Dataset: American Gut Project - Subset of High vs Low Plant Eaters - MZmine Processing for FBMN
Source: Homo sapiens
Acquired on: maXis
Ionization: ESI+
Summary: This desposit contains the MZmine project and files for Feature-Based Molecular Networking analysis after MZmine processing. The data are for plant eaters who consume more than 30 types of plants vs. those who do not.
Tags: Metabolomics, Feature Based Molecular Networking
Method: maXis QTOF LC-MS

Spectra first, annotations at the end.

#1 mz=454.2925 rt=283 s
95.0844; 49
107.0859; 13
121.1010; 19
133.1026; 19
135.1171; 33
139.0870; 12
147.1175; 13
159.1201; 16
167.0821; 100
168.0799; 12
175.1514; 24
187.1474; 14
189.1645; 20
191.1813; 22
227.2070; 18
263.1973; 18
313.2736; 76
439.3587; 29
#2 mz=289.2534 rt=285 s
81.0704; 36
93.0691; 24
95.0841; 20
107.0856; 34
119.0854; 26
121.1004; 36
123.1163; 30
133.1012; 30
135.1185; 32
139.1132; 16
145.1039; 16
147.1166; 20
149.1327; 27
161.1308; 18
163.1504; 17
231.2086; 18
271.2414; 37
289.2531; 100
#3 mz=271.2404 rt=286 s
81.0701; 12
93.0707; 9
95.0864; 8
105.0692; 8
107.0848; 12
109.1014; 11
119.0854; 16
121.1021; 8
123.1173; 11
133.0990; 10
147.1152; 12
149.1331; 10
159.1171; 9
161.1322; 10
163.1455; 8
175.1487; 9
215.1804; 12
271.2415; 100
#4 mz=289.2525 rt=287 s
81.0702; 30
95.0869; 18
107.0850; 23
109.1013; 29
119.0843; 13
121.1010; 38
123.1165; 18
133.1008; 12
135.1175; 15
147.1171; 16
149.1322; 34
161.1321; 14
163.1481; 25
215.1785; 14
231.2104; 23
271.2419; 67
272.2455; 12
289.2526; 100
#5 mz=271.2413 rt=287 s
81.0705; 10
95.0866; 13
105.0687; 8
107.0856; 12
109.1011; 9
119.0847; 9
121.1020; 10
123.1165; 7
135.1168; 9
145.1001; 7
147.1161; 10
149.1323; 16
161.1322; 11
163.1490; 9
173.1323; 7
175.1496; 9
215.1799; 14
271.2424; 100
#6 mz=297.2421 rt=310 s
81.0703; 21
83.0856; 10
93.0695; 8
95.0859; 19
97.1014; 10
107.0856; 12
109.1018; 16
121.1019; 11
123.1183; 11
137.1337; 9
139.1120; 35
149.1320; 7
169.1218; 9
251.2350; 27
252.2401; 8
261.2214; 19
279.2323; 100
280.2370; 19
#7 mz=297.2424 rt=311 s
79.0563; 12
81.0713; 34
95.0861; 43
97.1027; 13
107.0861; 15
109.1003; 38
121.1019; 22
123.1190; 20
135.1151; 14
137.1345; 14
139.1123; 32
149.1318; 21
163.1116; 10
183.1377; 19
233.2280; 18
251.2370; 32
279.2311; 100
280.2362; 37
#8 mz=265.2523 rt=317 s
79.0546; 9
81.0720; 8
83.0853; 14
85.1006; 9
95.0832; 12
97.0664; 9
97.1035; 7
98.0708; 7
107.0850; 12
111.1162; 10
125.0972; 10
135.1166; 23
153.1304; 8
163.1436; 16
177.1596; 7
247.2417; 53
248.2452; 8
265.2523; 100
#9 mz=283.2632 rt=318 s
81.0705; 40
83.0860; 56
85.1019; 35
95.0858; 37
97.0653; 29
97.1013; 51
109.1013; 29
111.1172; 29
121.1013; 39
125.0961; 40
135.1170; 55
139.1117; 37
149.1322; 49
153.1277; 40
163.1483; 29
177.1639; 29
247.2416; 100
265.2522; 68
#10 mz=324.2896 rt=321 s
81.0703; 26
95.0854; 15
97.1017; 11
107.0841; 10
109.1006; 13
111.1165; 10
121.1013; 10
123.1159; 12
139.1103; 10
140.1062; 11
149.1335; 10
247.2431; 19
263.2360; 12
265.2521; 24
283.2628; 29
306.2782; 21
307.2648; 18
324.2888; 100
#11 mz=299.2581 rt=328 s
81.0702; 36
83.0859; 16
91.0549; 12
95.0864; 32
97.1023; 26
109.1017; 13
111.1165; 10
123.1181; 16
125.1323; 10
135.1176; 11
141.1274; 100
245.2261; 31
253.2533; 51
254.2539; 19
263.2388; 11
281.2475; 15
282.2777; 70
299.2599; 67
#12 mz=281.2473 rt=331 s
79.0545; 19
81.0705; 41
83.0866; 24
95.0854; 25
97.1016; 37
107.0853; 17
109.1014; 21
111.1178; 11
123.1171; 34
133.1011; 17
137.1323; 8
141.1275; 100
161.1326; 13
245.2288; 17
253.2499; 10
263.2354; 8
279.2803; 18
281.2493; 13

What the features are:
1 (454.2925): Level 3: LPE 16:0 | C21H44NO7P | [M+H]+.
Peak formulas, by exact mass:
  313.2736 C19H37O3+
  189.1645 C14H21+
  187.1474 C14H19+
  168.0799 C12H10N+
  147.1175 C11H15+
  135.1171 C10H15+
  121.1010 C9H13+
  107.0859 C8H11+
2 (289.2534): The ion is C20H33O+.
Peak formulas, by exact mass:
  289.2531 C20H33O+ precursor
  271.2414 C20H31+
  149.1327 C11H17+
  147.1166 C11H15+
  133.1012 C10H13+
  123.1163 C9H15+
  121.1004 C9H13+
  119.0854 C9H11+
  107.0856 C8H11+
  93.0691 C7H9+
  81.0704 C6H9+
3 (271.2404): The ion is C20H31+. (p = 1.00).
Peak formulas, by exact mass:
  271.2415 C20H31+ precursor
  215.1804 C16H23+
  175.1487 C13H19+
  161.1322 C12H17+
  159.1171 C12H15+
  149.1331 C11H17+
  123.1173 C9H15+
  121.1021 C9H13+
  119.0854 C9H11+
  109.1014 C8H13+
  107.0848 C8H11+
  105.0692 C8H9+
  95.0864 C7H11+
  93.0707 C7H9+
  81.0701 C6H9+
4 (289.2525): The ion is C20H33O+. (p = 1.00).
Peak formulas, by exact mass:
  289.2526 C20H33O+ precursor
  271.2419 C20H31+
  231.2104 C17H27+
  163.1481 C12H19+
  161.1321 C12H17+
  149.1322 C11H17+
  147.1171 C11H15+
  135.1175 C10H15+
  133.1008 C10H13+
  123.1165 C9H15+
  121.1010 C9H13+
  109.1013 C8H13+
  107.0850 C8H11+
  81.0702 C6H9+
5 (271.2413): The ion is C20H31+.
Peak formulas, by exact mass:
  271.2424 C20H31+ precursor
  215.1799 C16H23+
  173.1323 C13H17+
  163.1490 C12H19+
  161.1322 C12H17+
  149.1323 C11H17+
  147.1161 C11H15+
  135.1168 C10H15+
  123.1165 C9H15+
  121.1020 C9H13+
  119.0847 C9H11+
  109.1011 C8H13+
  107.0856 C8H11+
  81.0705 C6H9+
6 (297.2421): C18H33O3+; most likely C18H32O3 as [M+H]+. No structure assigned.
Peak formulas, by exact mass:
  279.2323 C18H31O2+
  261.2214 C18H29O+
  169.1218 C10H17O2+
  149.1320 C11H17+
  139.1120 C9H15O+
  121.1019 C9H13+
  109.1018 C8H13+
  107.0856 C8H11+
  97.1014 C7H13+
  95.0859 C7H11+
  93.0695 C7H9+
  83.0856 C6H11+
  81.0703 C6H9+
7 (297.2424): The ion is C18H33O3+. (p = 1.00).
Peak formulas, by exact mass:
  279.2311 C18H31O2+
  251.2370 C17H31O+
  183.1377 C11H19O2+
  163.1116 C11H15O+
  149.1318 C11H17+
  139.1123 C9H15O+
  121.1019 C9H13+
  109.1003 C8H13+
  107.0861 C8H11+
  95.0861 C7H11+
8 (265.2523): The ion is C18H33O+.
Peak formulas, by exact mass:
  265.2523 C18H33O+ precursor
  247.2417 C18H31+
  135.1166 C10H15+
  111.1162 C8H15+
  107.0850 C8H11+
  85.1006 C6H13+
  83.0853 C6H11+
  79.0546 C6H7+
9 (283.2632): The ion is C18H35O2+.
Peak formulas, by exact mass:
  265.2522 C18H33O+
  247.2416 C18H31+
  153.1277 C10H17O+
  149.1322 C11H17+
  139.1117 C9H15O+
  135.1170 C10H15+
  125.0961 C8H13O+
  121.1013 C9H13+
  111.1172 C8H15+
  109.1013 C8H13+
  97.1013 C7H13+
  97.0653 C6H9O+
  95.0858 C7H11+
  85.1019 C6H13+
  83.0860 C6H11+
  81.0705 C6H9+
10 (324.2896): The ion is C20H38NO2+. (p = 1.00).
Peak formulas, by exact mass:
  324.2888 C20H38NO2+ precursor
  306.2782 C20H36NO+
  283.2628 C18H35O2+
  265.2521 C18H33O+
  263.2360 C18H31O+
  247.2431 C18H31+
  149.1335 C11H17+
  140.1062 C8H14NO+
  121.1013 C9H13+
  111.1165 C8H15+
  109.1006 C8H13+
  97.1017 C7H13+
  95.0854 C7H11+
  81.0703 C6H9+
11 (299.2581): C18H35O3+; most likely C18H34O3 as [M+H]+. No structure assigned. (p = 0.90).
Peak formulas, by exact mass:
  299.2599 C18H35O3+ precursor
  281.2475 C18H33O2+
  253.2533 C17H33O+
  245.2261 C18H29+
  141.1274 C9H17O+
  135.1176 C10H15+
  125.1323 C9H17+
  111.1165 C8H15+
  109.1017 C8H13+
  95.0864 C7H11+
  91.0549 C7H7+
  83.0859 C6H11+
  81.0702 C6H9+
Possible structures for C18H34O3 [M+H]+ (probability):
  8% FA 18:1+1O, CCCCCCCCC1OC1CCCCCCCC(=O)O
  5% 10-Oxooctadecanoic acid, CCCCCCCCC(=O)CCCCCCCCC(=O)O
  87% something else
12 (281.2473): The ion is C18H33O2+.
Peak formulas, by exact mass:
  281.2493 C18H33O2+ precursor
  141.1275 C9H17O+
  137.1323 C10H17+
  133.1011 C10H13+
  123.1171 C9H15+
  111.1178 C8H15+
  109.1014 C8H13+
  107.0853 C8H11+
  97.1016 C7H13+
  95.0854 C7H11+
  83.0866 C6H11+
  81.0705 C6H9+
  79.0545 C6H7+
